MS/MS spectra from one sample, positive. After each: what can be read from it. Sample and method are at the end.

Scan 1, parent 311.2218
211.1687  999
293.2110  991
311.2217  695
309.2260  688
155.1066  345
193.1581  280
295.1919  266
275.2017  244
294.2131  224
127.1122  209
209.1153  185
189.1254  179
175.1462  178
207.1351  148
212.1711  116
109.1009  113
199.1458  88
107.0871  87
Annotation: Composition C18H31O4+; not identified further. It comes off at 3.9 min.
Peaks: 109.1009 = C8H13+; 127.1122 = C8H15O+; 155.1066 = C9H15O2+; 193.1581 = C13H21O+; 209.1153 = C12H17O3+; 211.1687 = C13H23O2+; 275.2017 = C18H27O2+ (2 H2O lost); 293.2110 = C18H29O3+ (H2O lost); 295.1919 = C17H27O4+ (CH4 lost); 311.2217 = C18H31O4+ precursor

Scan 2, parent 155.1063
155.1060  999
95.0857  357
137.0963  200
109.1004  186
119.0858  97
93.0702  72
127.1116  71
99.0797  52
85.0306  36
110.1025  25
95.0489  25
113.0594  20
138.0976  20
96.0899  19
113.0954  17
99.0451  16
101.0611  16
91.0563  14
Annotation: Composition C9H15O2+; not identified further. It comes off at 3.7 min.
Peaks: 93.0702 = C7H9+ (C2H6O2 lost); 95.0489 = C6H7O+ (C3H8O lost); 95.0857 = C7H11+ (C2H4O2 lost); 99.0451 = C5H7O2+ (C4H8 lost); 99.0797 = C6H11O+ (C3H4O lost); 109.1004 = C8H13+ (CH2O2 lost); 113.0594 = C6H9O2+ (C3H6 lost); 113.0954 = C7H13O+ (C2H2O lost); 119.0858 = C9H11+ (2 H2O lost); 127.1116 = C8H15O+ (CO lost); 137.0963 = C9H13O+ (H2O lost); 155.1060 = C9H15O2+ precursor

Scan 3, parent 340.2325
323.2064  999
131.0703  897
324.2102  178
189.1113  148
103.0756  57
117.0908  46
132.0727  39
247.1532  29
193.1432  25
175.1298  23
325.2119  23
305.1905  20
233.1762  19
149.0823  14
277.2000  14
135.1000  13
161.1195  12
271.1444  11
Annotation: Likely formula C15H30O7 ([M+NH4]+, ion C15H34NO7+). It comes off at 3.4 min.
Possible structures for C15H30O7 [M+NH4]+ (probability): CC(O)COC(C)COC(C)COC(C)COC(C)C(=O)O (in silico) 0.19; not listed 0.81
Peaks: 103.0756 = C5H11O2+; 117.0908 = C6H13O2+; 131.0703 = C6H11O3+; 323.2064 = C15H31O7+ (NH3 lost)

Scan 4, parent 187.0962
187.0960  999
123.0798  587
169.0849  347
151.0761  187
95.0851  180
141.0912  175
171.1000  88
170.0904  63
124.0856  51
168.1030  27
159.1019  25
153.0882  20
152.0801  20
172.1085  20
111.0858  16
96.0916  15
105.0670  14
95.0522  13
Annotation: Likely formula C9H14O4 ([M+H]+, ion C9H15O4+). It comes off at 2.5 min.
Peaks: 95.0851 = C7H11+ (C2H4O4 lost); 123.0798 = C8H11O+ (CH2O2 + H2O lost); 141.0912 = C8H13O2+ (CH2O2 lost); 151.0761 = C9H11O2+ (2 H2O lost); 159.1019 = C8H15O3+ (CO lost); 169.0849 = C9H13O3+ (H2O lost); 187.0960 = C9H15O4+ precursor

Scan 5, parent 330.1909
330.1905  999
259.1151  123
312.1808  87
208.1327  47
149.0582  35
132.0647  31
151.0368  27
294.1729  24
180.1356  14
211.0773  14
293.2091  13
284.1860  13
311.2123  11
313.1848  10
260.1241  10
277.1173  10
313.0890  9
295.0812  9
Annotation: Composition C16H28NO6+; not identified further. It comes off at 2.9 min.
Peaks: 132.0647 = C5H10NO3+; 149.0582 = C9H9O2+; 208.1327 = C12H18NO2+; 259.1151 = C12H19O6+ (C4H9N lost); 284.1860 = C15H26NO4+ (CH2O2 lost); 312.1808 = C16H26NO5+ (H2O lost); 330.1905 = C16H28NO6+ precursor

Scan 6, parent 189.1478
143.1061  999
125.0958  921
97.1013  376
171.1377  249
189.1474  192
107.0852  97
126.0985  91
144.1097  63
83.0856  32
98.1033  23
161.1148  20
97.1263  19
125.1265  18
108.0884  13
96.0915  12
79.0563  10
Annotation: Likely formula C10H20O3 ([M+H]+, ion C10H21O3+). Likely class: Fatty Acyls. It comes off at 4.1 min.
Possible structures for C10H20O3 [M+H]+ (probability): ethyl 8-hydroxyoctanoate, CCOC(=O)CCCCCCCO 0.44; r-ethyl-3-hydroxyoctanoate, CCCCCC(O)CC(=O)OCC 0.03; not listed 0.53
Peaks: 97.1013 = C7H13+ (C3H8O3 lost); 107.0852 = C8H11+ (C2H10O3 lost); 125.0958 = C8H13O+ (C2H8O2 lost); 143.1061 = C8H15O2+ (C2H6O lost); 171.1377 = C10H19O2+ (H2O lost); 189.1474 = C10H21O3+ precursor

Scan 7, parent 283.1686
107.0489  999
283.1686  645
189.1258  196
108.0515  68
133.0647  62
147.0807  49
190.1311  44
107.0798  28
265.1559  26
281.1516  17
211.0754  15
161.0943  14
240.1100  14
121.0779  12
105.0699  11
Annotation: Composition C19H23O2+; not identified further. It comes off at 3.8 min.
Possible structures for C19H24O3 [M+H-H2O]+ (probability): Centrolobol, Oc1ccc(CCCCC(O)CCc2ccc(O)cc2)cc1 0.10; not listed 0.90
Peaks: 107.0489 = C7H7O+; 133.0647 = C9H9O+; 147.0807 = C10H11O+; 189.1258 = C13H17O+ (C6H6O lost); 283.1686 = C19H23O2+ precursor

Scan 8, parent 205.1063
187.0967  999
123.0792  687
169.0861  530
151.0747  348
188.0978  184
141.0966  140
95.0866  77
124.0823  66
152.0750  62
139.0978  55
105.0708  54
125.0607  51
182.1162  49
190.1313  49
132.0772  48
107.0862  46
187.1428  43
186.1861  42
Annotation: Likely formula C9H16O5 ([M+H]+, ion C9H17O5+). It comes off at 2.0 min.
Peaks: 105.0708 = C8H9+; 107.0862 = C8H11+ (CH6O5 lost); 123.0792 = C8H11O+ (CH6O4 lost); 151.0747 = C9H11O2+ (3 H2O lost); 169.0861 = C9H13O3+ (2 H2O lost); 187.0967 = C9H15O4+ (H2O lost)

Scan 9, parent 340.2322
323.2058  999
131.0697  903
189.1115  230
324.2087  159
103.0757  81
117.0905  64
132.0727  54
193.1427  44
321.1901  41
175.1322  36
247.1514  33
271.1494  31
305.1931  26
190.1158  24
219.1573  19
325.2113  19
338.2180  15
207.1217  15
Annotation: Likely formula C15H30O7 ([M+NH4]+, ion C15H34NO7+). It comes off at 3.5 min.
Possible structures for C15H30O7 [M+NH4]+ (probability): CC(O)COC(C)COC(C)COC(C)COC(C)C(=O)O (in silico) 0.19; not listed 0.81
Peaks: 103.0757 = C5H11O2+; 117.0905 = C6H13O2+; 131.0697 = C6H11O3+; 193.1427 = C9H21O4+; 323.2058 = C15H31O7+ (NH3 lost)

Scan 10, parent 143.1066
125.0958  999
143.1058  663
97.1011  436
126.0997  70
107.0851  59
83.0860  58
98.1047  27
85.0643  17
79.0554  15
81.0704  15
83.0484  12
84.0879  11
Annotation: Composition C8H15O2+; not identified further. Likely class: Lactones. May be an in-source fragment. It comes off at 2.8 min.
Peaks: 83.0860 = C6H11+ (C2H4O2 lost); 97.1011 = C7H13+ (CH2O2 lost); 107.0851 = C8H11+ (2 H2O lost); 125.0958 = C8H13O+ (H2O lost); 143.1058 = C8H15O2+ precursor

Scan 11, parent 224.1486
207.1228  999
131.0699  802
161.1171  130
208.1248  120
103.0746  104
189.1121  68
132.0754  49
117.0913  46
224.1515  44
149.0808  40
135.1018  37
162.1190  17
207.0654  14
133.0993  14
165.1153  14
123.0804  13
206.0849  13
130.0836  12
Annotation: Composition C9H22NO5+; not identified further. It comes off at 2.4 min.
Peaks: 103.0746 = C5H11O2+; 117.0913 = C6H13O2+; 131.0699 = C6H11O3+ (C3H11NO2 lost); 161.1171 = C8H17O3+ (CH5NO2 lost); 189.1121 = C9H17O4+ (H2O + NH3 lost); 207.1228 = C9H19O5+ (NH3 lost)

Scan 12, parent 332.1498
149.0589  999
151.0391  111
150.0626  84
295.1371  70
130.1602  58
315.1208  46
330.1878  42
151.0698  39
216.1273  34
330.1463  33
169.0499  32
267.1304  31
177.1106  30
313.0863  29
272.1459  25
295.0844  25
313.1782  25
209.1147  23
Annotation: Composition C18H22NO5+; not identified further. It comes off at 1.9 min.
Peaks: 149.0589 = C9H9O2+; 151.0391 = C8H7O3+; 315.1208 = C18H19O5+ (NH3 lost)

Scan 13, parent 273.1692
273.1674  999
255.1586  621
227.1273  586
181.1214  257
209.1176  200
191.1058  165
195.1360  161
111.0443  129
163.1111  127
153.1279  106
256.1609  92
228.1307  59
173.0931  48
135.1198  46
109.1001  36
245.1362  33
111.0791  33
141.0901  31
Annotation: Likely formula C14H24O5 ([M+H]+, ion C14H25O5+). It comes off at 4.6 min.
Peaks: 109.1001 = C8H13+; 111.0443 = C6H7O2+; 111.0791 = C7H11O+; 141.0901 = C8H13O2+; 153.1279 = C10H17O+; 163.1111 = C11H15O+; 181.1214 = C11H17O2+ (C3H8O3 lost); 191.1058 = C12H15O2+ (C2H10O3 lost); 195.1360 = C12H19O2+ (C2H6O3 lost); 209.1176 = C12H17O3+ (C2H8O2 lost); 227.1273 = C12H19O4+ (C2H6O lost); 245.1362 = C12H21O5+ (C2H4 lost); 255.1586 = C14H23O4+ (H2O lost); 273.1674 = C14H25O5+ precursor

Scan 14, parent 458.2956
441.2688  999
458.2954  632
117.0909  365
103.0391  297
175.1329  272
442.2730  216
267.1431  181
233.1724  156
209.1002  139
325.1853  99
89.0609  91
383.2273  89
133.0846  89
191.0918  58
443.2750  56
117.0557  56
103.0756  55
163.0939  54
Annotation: Likely formula C20H40O10 ([M+NH4]+, ion C20H44NO10+). It comes off at 3.5 min.
Peaks: 103.0391 = C4H7O3+; 103.0756 = C5H11O2+; 117.0909 = C6H13O2+; 133.0846 = C6H13O3+; 175.1329 = C9H19O3+; 191.0918 = C8H15O5+; 209.1002 = C8H17O6+; 233.1724 = C12H25O4+; 267.1431 = C11H23O7+; 325.1853 = C14H29O8+; 383.2273 = C17H35O9+ (C3H9NO lost); 441.2688 = C20H41O10+ (NH3 lost); 458.2954 = C20H44NO10+ precursor

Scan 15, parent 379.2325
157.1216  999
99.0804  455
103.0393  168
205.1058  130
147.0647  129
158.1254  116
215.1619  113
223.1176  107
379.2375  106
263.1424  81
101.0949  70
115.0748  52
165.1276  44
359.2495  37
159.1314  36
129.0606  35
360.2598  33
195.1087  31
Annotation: Best ion formula, uncertain: C18H35O8+. It comes off at 4.2 min.
Peaks: 99.0804 = C6H11O+; 101.0949 = C6H13O+; 103.0393 = C4H7O3+; 115.0748 = C6H11O2+; 147.0647 = C6H11O4+; 157.1216 = C9H17O2+; 165.1276 = C11H17O+; 205.1058 = C9H17O5+; 215.1619 = C12H23O3+; 223.1176 = C9H19O6+

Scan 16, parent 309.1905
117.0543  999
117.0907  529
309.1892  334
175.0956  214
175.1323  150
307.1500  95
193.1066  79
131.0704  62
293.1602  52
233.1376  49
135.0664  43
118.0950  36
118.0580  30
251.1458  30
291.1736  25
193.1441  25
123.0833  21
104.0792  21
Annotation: Likely formula C14H28O7 ([M+H]+, ion C14H29O7+). It comes off at 3.2 min.
Peaks: 117.0543 = C5H9O3+; 117.0907 = C6H13O2+; 131.0704 = C6H11O3+; 175.0956 = C8H15O4+; 175.1323 = C9H19O3+; 193.1066 = C8H17O5+; 233.1376 = C11H21O5+ (C3H8O2 lost); 293.1602 = C13H25O7+ (CH4 lost); 309.1892 = C14H29O7+ precursor

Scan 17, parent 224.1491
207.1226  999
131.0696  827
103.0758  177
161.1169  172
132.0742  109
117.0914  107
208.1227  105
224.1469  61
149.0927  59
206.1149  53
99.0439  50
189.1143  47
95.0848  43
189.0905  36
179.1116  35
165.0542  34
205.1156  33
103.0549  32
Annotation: Likely formula C9H18O5 ([M+NH4]+, ion C9H22NO5+). It comes off at 2.3 min.
Peaks: 95.0848 = C7H11+; 99.0439 = C5H7O2+; 103.0758 = C5H11O2+; 117.0914 = C6H13O2+; 131.0696 = C6H11O3+ (C3H11NO2 lost); 161.1169 = C8H17O3+ (CH5NO2 lost); 207.1226 = C9H19O5+ (NH3 lost); 224.1469 = C9H22NO5+ precursor

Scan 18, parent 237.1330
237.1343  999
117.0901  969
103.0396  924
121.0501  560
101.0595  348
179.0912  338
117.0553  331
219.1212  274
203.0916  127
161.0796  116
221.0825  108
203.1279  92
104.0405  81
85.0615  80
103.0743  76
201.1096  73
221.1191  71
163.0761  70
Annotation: Composition C10H21O6+; not identified further. It comes off at 2.3 min.
Peaks: 101.0595 = C5H9O2+; 103.0396 = C4H7O3+; 103.0743 = C5H11O2+; 117.0553 = C5H9O3+; 117.0901 = C6H13O2+; 121.0501 = C4H9O4+; 161.0796 = C7H13O4+ (C3H8O2 lost); 179.0912 = C7H15O5+ (C3H6O lost); 203.0916 = C9H15O5+ (CH6O lost); 219.1212 = C10H19O5+ (H2O lost); 237.1343 = C10H21O6+ precursor

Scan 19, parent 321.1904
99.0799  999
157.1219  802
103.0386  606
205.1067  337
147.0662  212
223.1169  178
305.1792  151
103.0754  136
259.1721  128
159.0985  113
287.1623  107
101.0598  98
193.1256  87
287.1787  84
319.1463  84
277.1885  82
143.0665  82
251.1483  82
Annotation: Composition C15H29O7+; not identified further. Another ion of the same compound would help confirm this. It comes off at 3.7 min.
Peaks: 99.0799 = C6H11O+; 101.0598 = C5H9O2+; 103.0386 = C4H7O3+; 103.0754 = C5H11O2+; 157.1219 = C9H17O2+; 205.1067 = C9H17O5+; 223.1169 = C9H19O6+ (C6H10O lost); 251.1483 = C11H23O6+ (C4H6O lost)

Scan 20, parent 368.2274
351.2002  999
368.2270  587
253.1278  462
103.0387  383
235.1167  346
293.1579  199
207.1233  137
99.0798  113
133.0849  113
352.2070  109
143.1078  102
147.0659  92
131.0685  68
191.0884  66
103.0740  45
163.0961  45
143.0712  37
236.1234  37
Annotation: Likely formula C16H30O8 ([M+NH4]+, ion C16H34NO8+). It comes off at 3.5 min.
Peaks: 99.0798 = C6H11O+; 103.0387 = C4H7O3+; 103.0740 = C5H11O2+; 133.0849 = C6H13O3+; 147.0659 = C6H11O4+; 163.0961 = C7H15O4+; 207.1233 = C9H19O5+; 235.1167 = C10H19O6+; 253.1278 = C10H21O7+; 293.1579 = C13H25O7+ (C3H9NO lost); 351.2002 = C16H31O8+ (NH3 lost); 368.2270 = C16H34NO8+ precursor

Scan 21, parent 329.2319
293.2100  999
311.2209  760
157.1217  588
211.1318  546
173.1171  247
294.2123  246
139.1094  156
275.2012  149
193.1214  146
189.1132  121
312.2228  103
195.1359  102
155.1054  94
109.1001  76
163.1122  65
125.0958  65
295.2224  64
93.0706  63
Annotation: Likely formula C18H32O5 ([M+H]+, ion C18H33O5+). It comes off at 4.6 min.
Peaks: 93.0706 = C7H9+; 109.1001 = C8H13+; 125.0958 = C8H13O+; 155.1054 = C9H15O2+; 157.1217 = C9H17O2+; 163.1122 = C11H15O+; 173.1171 = C9H17O3+; 211.1318 = C12H19O3+; 275.2012 = C18H27O2+ (3 H2O lost); 293.2100 = C18H29O3+ (2 H2O lost); 311.2209 = C18H31O4+ (H2O lost)

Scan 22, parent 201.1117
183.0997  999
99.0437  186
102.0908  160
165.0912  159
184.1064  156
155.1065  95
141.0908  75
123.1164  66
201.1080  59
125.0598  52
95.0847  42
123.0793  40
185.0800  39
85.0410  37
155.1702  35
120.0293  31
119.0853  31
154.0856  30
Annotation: Composition C10H17O4+; not identified further. It comes off at 2.0 min.
Peaks: 95.0847 = C7H11+; 99.0437 = C5H7O2+; 123.1164 = C9H15+ (CH2O4 lost); 125.0598 = C7H9O2+ (C3H8O2 lost); 141.0908 = C8H13O2+ (C2H4O2 lost); 155.1065 = C9H15O2+ (CH2O2 lost); 165.0912 = C10H13O2+ (2 H2O lost); 183.0997 = C10H15O3+ (H2O lost)

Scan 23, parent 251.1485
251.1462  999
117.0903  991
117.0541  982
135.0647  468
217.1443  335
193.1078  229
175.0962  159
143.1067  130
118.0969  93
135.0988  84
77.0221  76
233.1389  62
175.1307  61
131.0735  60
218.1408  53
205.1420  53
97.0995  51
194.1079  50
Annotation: Likely formula C11H22O6 ([M+H]+, ion C11H23O6+). It comes off at 2.6 min.
Peaks: 77.0221 = C2H5O3+; 117.0541 = C5H9O3+; 117.0903 = C6H13O2+; 135.0647 = C5H11O4+; 143.1067 = C8H15O2+; 175.0962 = C8H15O4+ (C3H8O2 lost); 193.1078 = C8H17O5+ (C3H6O lost); 205.1420 = C10H21O4+ (CH2O2 lost); 233.1389 = C11H21O5+ (H2O lost); 251.1462 = C11H23O6+ precursor

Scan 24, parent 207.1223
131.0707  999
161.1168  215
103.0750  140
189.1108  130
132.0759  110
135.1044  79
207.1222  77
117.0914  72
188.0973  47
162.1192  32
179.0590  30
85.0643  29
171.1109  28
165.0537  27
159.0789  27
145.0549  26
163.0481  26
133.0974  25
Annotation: Likely formula C9H18O5 ([M+H]+, ion C9H19O5+). It comes off at 2.3 min.
Possible structures for C9H18O5 [M+H]+ (probability): 2-(2-hydroxypropoxy)propyl 2-hydroxypropanoate, CC(O)COC(C)COC(=O)C(C)O 0.16; CC(O)COCC(C)OC(=O)C(C)O (in silico) 0.03; CC(O)COC(C)COC(C)C(=O)O (in silico) 0.03; not listed 0.78
Peaks: 103.0750 = C5H11O2+; 117.0914 = C6H13O2+ (C3H6O3 lost); 131.0707 = C6H11O3+ (C3H8O2 lost); 161.1168 = C8H17O3+ (CH2O2 lost); 189.1108 = C9H17O4+ (H2O lost); 207.1222 = C9H19O5+ precursor

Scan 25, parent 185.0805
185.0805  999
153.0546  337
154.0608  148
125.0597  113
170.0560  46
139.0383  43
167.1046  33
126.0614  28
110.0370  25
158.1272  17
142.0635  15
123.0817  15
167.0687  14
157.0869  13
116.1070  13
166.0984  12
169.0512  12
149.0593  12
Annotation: [M+H]+ of C9H12O4. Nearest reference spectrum 3,4,5-Trimethoxyphenol, c1c(O)cc(OC)c(OC)c1OC; the fit is partial, so an isomer is as likely. Compound class: Benzenoids / Phenols. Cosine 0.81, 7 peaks. It comes off at 2.2 min.
Peaks: 125.0597 = C7H9O2+ (C2H4O2 lost); 139.0383 = C7H7O3+ (C2H6O lost); 153.0546 = C8H9O3+ (CH4O lost); 170.0560 = C8H10O4+•; 185.0805 = C9H13O4+ precursor

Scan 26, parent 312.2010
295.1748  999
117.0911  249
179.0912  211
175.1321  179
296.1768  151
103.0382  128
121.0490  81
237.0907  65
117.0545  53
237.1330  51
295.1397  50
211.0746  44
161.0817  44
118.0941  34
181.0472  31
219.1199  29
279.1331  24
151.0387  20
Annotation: Likely formula C13H26O7 ([M+NH4]+, ion C13H30NO7+). It comes off at 2.9 min.
Peaks: 103.0382 = C4H7O3+; 117.0545 = C5H9O3+; 117.0911 = C6H13O2+; 121.0490 = C4H9O4+; 161.0817 = C7H13O4+; 175.1321 = C9H19O3+; 179.0912 = C7H15O5+; 237.1330 = C10H21O6+ (C3H9NO lost); 295.1748 = C13H27O7+ (NH3 lost)

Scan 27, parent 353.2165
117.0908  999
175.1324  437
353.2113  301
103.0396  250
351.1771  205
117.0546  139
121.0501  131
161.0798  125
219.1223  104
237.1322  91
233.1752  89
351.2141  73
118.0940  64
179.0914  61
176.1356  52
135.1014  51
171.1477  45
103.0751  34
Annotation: Likely formula C16H32O8 ([M+H]+, ion C16H33O8+). It comes off at 3.3 min.
Peaks: 103.0396 = C4H7O3+; 117.0546 = C5H9O3+; 117.0908 = C6H13O2+; 121.0501 = C4H9O4+; 135.1014 = C6H15O3+; 161.0798 = C7H13O4+; 175.1324 = C9H19O3+; 179.0914 = C7H15O5+; 219.1223 = C10H19O5+; 233.1752 = C12H25O4+; 237.1322 = C10H21O6+

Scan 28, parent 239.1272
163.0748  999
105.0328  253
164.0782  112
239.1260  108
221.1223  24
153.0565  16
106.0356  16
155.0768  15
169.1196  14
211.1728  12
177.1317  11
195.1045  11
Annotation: Likely formula C13H18O4 ([M+H]+, ion C13H19O4+). It comes off at 4.1 min.
Possible structures for C13H18O4 [M+H]+ (probability): 1-(2-hydroxypropoxy)propan-2-yl benzoate, CC(O)COCC(C)OC(=O)c1ccccc1 0.30; 3-(3-hydroxypropoxy)propyl benzoate, O=C(OCCCOCCCO)c1ccccc1 0.12; 2-(2-hydroxypropoxy)propyl benzoate, CC(O)COC(C)COC(=O)c1ccccc1 0.06; 1-(1-hydroxypropan-2-yloxy)propan-2-yl benzoate, CC(CO)OCC(C)OC(=O)c1ccccc1 0.06; 2-(1-hydroxypropan-2-yloxy)propyl benzoate, CC(CO)OC(C)COC(=O)c1ccccc1 0.03; not listed 0.43
Peaks: 105.0328 = C7H5O+; 163.0748 = C10H11O2+ (C3H8O2 lost); 239.1260 = C13H19O4+ precursor

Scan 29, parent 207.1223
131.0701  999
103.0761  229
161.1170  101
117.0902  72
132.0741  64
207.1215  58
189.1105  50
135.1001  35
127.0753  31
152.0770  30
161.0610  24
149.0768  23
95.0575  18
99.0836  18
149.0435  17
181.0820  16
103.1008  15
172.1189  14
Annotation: Composition C9H19O5+; not identified further. It comes off at 2.3 min.
Peaks: 103.0761 = C5H11O2+; 117.0902 = C6H13O2+ (C3H6O3 lost); 131.0701 = C6H11O3+ (C3H8O2 lost); 161.1170 = C8H17O3+ (CH2O2 lost); 189.1105 = C9H17O4+ (H2O lost); 207.1215 = C9H19O5+ precursor

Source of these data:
Mass spectrometer: maXis
Study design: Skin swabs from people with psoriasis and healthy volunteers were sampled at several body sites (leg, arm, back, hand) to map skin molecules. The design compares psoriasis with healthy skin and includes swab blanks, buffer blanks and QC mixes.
Run type: blank
Title: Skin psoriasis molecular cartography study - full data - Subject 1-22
